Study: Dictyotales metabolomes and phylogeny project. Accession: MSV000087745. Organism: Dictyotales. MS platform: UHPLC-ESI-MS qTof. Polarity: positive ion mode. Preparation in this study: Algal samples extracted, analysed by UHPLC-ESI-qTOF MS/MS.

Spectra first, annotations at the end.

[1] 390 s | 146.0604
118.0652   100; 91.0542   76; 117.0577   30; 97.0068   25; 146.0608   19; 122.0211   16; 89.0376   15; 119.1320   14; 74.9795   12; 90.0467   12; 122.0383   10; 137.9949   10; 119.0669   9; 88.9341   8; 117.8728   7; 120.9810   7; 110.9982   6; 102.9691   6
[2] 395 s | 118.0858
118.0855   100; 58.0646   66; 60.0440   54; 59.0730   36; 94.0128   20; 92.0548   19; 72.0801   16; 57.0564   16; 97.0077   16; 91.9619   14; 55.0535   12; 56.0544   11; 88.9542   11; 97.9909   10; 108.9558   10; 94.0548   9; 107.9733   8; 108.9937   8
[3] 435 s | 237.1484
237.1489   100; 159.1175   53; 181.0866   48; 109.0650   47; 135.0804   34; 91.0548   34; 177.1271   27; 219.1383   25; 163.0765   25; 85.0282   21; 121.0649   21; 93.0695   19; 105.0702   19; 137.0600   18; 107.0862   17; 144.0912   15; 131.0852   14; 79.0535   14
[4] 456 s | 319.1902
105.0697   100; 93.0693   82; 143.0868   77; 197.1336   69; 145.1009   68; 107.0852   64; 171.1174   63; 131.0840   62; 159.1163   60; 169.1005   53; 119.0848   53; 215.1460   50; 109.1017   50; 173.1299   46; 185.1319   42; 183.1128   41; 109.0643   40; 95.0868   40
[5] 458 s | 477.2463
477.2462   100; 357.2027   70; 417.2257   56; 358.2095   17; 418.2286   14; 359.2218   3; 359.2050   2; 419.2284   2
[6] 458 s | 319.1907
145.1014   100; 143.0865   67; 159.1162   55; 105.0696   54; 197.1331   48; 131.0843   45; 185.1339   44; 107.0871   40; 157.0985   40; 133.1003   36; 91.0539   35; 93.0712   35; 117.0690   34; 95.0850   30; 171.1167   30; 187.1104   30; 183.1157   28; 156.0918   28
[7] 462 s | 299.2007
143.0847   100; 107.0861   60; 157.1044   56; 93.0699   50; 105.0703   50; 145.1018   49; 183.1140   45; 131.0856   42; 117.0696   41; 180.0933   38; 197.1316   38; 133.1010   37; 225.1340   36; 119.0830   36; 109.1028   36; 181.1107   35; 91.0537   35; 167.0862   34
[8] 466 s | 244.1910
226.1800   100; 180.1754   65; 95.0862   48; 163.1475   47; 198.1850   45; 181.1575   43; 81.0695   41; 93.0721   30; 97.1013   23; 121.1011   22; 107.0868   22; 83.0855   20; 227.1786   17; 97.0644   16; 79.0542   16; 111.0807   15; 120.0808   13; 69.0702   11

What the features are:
1 (146.0604): Composition C9H8NO+; not identified further.
Peak formulas, by exact mass: 89.0376: C7H5+ (C2H3NO lost); 90.0467: C7H6+•; 91.0542: C7H7+ (C2HNO lost); 117.0577: C8H7N+•; 118.0652: C8H8N+ (CO lost); 146.0608: C9H8NO+ (precursor)
2 (118.0858): Composition C5H12NO2+; not identified further.
Peak formulas, by exact mass: 55.0535: C4H7+ (CH5NO2 lost); 58.0646: C3H8N+ (C2H4O2 lost); 60.0440: C2H6NO+ (C3H6O lost); 72.0801: C4H10N+ (CH2O2 lost); 118.0855: C5H12NO2+ (precursor)
3 (237.1484): Composition C14H21O3+; not identified further.
Peak formulas, by exact mass: 79.0535: C6H7+; 85.0282: C4H5O2+; 91.0548: C7H7+; 93.0695: C7H9+; 105.0702: C8H9+; 107.0862: C8H11+; 109.0650: C7H9O+; 121.0649: C8H9O+; 131.0852: C10H11+; 135.0804: C9H11O+; 137.0600: C8H9O2+; 159.1175: C12H15+ (C2H6O3 lost); 177.1271: C12H17O+ (C2H4O2 lost); 181.0866: C10H13O3+ (C4H8 lost); 219.1383: C14H19O2+ (H2O lost); 237.1489: C14H21O3+ (precursor)
4 (319.1902): Composition C19H27O4+; not identified further.
Peak formulas, by exact mass: 93.0693: C7H9+; 105.0697: C8H9+; 107.0852: C8H11+; 109.0643: C7H9O+; 109.1017: C8H13+; 119.0848: C9H11+; 145.1009: C11H13+; 159.1163: C12H15+; 169.1005: C13H13+; 171.1174: C13H15+; 185.1319: C14H17+
5 (477.2463): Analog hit: Grayanotoxin I | CC(=O)OC1C2CCC3C(C)(O)C4CC(O)C(C)(C)C4(O)C(O)CC13CC2(C)O | [M+Na]+ | delta +42.0106 | +C2H2O. Likely C24H38O8, observed as [M+Na]+. Most simply an acetyl group added, position undetermined. The link is tentative.
Peak formulas, by exact mass: 357.2027: C20H30NaO4+; 358.2095: C20H31NaO4+•; 417.2257: C22H34NaO6+ (C2H4O2 lost); 477.2462: C24H38NaO8+ (precursor)
6 (319.1907): Composition C19H27O4+; not identified further.
Peak formulas, by exact mass: 91.0539: C7H7+; 95.0850: C7H11+; 105.0696: C8H9+; 117.0690: C9H9+; 133.1003: C10H13+; 145.1014: C11H13+; 159.1162: C12H15+; 171.1167: C13H15+; 197.1331: C15H17+
7 (299.2007): Composition C20H27O2+; not identified further.
Peak formulas, by exact mass: 91.0537: C7H7+; 93.0699: C7H9+; 105.0703: C8H9+; 107.0861: C8H11+; 117.0696: C9H9+; 131.0856: C10H11+; 133.1010: C10H13+; 143.0847: C11H11+; 145.1018: C11H13+; 167.0862: C13H11+; 180.0933: C14H12+•; 197.1316: C15H17+
8 (244.1910): Likely formula C13H25NO3 ([M+H]+, ion C13H26NO3+).
Peak formulas, by exact mass: 69.0702: C5H9+; 79.0542: C6H7+; 81.0695: C6H9+; 83.0855: C6H11+; 95.0862: C7H11+; 97.0644: C6H9O+; 97.1013: C7H13+; 111.0807: C7H11O+; 120.0808: C8H10N+; 121.1011: C9H13+; 163.1475: C12H19+ (CH7NO3 lost); 180.1754: C12H22N+ (CH2O2 + H2O lost); 198.1850: C12H24NO+ (CH2O2 lost); 226.1800: C13H24NO2+ (H2O lost)
Ranked candidates for C13H25NO3 [M+H]+: 13-amino-13-oxotridecanoic acid, NC(=O)CCCCCCCCCCCC(=O)O (in silico), p=0.21; none of these, p=0.79
